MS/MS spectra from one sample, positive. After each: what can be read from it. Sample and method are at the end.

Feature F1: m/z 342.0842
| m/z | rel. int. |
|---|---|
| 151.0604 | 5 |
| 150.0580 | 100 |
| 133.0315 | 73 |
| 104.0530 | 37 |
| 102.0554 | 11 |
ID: Ion C11H20NO9S+, likely [M+H]+ of C11H19NO9S; structure open. Likely class: Carboxylic acids and derivatives. Confidence 0.95. RT = 0.4 min.
Assigned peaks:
m/z 102.0554 C4H8NO2+
m/z 104.0530 C4H10NS+
m/z 133.0315 C5H9O2S+
m/z 150.0580 C5H12NO2S+

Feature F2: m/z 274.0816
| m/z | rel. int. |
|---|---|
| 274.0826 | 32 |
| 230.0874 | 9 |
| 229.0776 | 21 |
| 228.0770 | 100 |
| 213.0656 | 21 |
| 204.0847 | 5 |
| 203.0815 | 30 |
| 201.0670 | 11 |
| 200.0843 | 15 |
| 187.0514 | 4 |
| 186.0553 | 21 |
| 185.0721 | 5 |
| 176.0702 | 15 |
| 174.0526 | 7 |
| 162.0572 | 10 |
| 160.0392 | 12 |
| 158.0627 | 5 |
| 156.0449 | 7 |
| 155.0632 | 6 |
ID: Ion C13H12N3O4+, likely [M+H]+ of C13H11N3O4; structure open. Confidence 0.82. RT = 2.4 min.
Assigned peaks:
m/z 156.0449 C10H6NO+
m/z 160.0392 C9H6NO2+
m/z 176.0702 C10H10NO2+ (C3H2N2O2 lost)
m/z 186.0553 C11H8NO2+ (C2H4N2O2 lost)
m/z 201.0670 C11H9N2O2+ (C2H3NO2 lost)
m/z 203.0815 C11H11N2O2+ (C2HNO2 lost)
m/z 213.0656 C12H9N2O2+ (CH3NO2 lost)
m/z 228.0770 C12H10N3O2+ (CH2O2 lost)
m/z 274.0826 precursor

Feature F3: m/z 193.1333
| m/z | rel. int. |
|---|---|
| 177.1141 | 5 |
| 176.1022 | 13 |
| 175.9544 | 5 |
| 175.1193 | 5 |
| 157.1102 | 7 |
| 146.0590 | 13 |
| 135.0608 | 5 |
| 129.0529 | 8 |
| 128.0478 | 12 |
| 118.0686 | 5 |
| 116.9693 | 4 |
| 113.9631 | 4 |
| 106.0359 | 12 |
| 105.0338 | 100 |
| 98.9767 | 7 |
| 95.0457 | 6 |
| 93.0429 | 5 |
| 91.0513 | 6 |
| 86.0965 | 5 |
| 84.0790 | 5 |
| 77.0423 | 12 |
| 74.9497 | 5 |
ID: Ion C11H17N2O+, likely [M+H]+ of C11H16N2O; structure open. Likely class: Benzene and substituted derivatives. Confidence 0.92. RT = 2.4 min.
Assigned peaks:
m/z 86.0965 C5H12N+
m/z 105.0338 C7H5O+ (C4H12N2 lost)

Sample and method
Organism: Solanum tuberosum
Acquired on: maXis Impact
Method: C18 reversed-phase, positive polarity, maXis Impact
Strain: Mountain Rose
Flesh color: Red
Treatment: raw (unprocessed)
Material: potato tuber
Dataset: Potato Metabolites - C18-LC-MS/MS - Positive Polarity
Tags: Potato metabolites
Accession: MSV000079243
